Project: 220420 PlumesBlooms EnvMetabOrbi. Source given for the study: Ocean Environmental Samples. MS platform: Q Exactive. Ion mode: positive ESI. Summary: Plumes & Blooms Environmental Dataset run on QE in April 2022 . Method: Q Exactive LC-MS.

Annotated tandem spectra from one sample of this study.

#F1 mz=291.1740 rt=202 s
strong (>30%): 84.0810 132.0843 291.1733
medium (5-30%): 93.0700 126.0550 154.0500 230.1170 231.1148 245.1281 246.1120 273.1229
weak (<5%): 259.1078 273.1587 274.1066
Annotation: C13H27N2O3S+; most likely C13H26N2O3S as [M+H]+. No structure assigned.
Assigned peaks: 84.0810 = C5H10N+ | 93.0700 = C7H9+ | 126.0550 = C6H8NO2+ | 132.0843 = C6H14NS+ | 154.0500 = C7H8NO3+ | 291.1733 = precursor

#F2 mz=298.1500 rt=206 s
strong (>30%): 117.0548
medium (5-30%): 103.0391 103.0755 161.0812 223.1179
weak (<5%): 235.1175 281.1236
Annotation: The ion is C11H24NO8+. Class: Carboxylic acids and derivatives.
Assigned peaks: 103.0391 = C4H7O3+ | 103.0755 = C5H11O2+ | 117.0548 = C5H9O3+ | 161.0812 = C7H13O4+ | 223.1179 = C9H19O6+ (loss of C2H5NO2) | 235.1175 = C10H19O6+ (loss of CH5NO2) | 281.1236 = C11H21O8+ (loss of NH3)

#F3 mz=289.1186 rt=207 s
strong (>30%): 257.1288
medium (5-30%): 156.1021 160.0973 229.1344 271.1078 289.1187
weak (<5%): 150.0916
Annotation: C15H17N2O4+ fits the precursor and fragments; [M+H]+ of C15H16N2O4. Structure not assigned.
Assigned peaks: 271.1078 = C15H15N2O3+ (loss of H2O) | 289.1187 = precursor

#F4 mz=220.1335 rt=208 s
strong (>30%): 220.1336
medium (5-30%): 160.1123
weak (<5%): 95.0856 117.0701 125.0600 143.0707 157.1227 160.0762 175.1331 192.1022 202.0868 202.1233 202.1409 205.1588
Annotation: The ion is C13H18NO2+.
Assigned peaks: 95.0856 = C7H11+ | 117.0701 = C9H9+ | 125.0600 = C7H9O2+ (loss of C6H9N) | 160.0762 = C10H10NO+ (loss of C3H8O) | 160.1123 = C11H14N+ (loss of C2H4O2) | 192.1022 = C11H14NO2+ (loss of C2H4) | 202.1233 = C13H16NO+ (loss of H2O) | 220.1336 = precursor
Candidates for C13H17NO2 [M+H]+, with the chance of each: methyl (2S,5R)-5-benzylpyrrolidine-2-carboxylate, COC(=O)C1CCC(Cc2ccccc2)N1, p=0.29 | methyl 6-phenylpiperidine-2-carboxylate, COC(=O)C1CCCC(c2ccccc2)N1, p=0.03 | other, p=0.68

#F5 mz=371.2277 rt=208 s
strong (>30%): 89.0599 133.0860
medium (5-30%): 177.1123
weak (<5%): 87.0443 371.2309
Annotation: The ion is C16H35O9+. Class: Organooxygen compounds.
Assigned peaks: 87.0443 = C4H7O2+ | 89.0599 = C4H9O2+ | 133.0860 = C6H13O3+ | 177.1123 = C8H17O4+ | 371.2309 = precursor

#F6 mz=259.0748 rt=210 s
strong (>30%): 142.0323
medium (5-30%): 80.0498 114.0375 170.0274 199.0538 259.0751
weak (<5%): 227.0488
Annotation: C10H15N2O4S+; most likely C10H14N2O4S as [M+H]+. No structure assigned. Class: Carboxylic acids and derivatives.
Assigned peaks: 80.0498 = C5H6N+ | 114.0375 = C5H8NS+ | 142.0323 = C6H8NOS+ | 170.0274 = C7H8NO2S+ (loss of C3H7NO2) | 199.0538 = C8H11N2O2S+ (loss of C2H4O2) | 227.0488 = C9H11N2O3S+ (loss of CH4O) | 259.0751 = precursor

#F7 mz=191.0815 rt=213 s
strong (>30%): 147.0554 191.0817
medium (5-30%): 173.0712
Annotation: The ion is C10H11N2O2+.
Assigned peaks: 147.0554 = C8H7N2O+ (loss of C2H4O) | 173.0712 = C10H9N2O+ (loss of H2O) | 191.0817 = precursor
Candidates for C10H10N2O2 [M+H]+, with the chance of each: 3-(2-Hydroxyethyl)quinazolin-4(3H)-one, O=c1c2ccccc2ncn1CCO, p=0.10 | other, p=0.90

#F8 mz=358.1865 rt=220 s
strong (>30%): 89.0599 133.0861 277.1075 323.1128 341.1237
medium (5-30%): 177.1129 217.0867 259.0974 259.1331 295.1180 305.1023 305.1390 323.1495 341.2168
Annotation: C17H28NO7+; most likely C17H24O7 as [M+NH4]+. No structure assigned.
Assigned peaks: 89.0599 = C4H9O2+ | 133.0861 = C6H13O3+ | 177.1129 = C8H17O4+ | 259.0974 = C15H15O4+ (loss of C2H13NO3) | 259.1331 = C16H19O3+ (loss of CH9NO4) | 277.1075 = C15H17O5+ (loss of C2H11NO2) | 295.1180 = C15H19O6+ (loss of C2H9NO) | 305.1390 = C17H21O5+ (loss of 2 H2O + NH3) | 323.1495 = C17H23O6+ (loss of H2O + NH3)
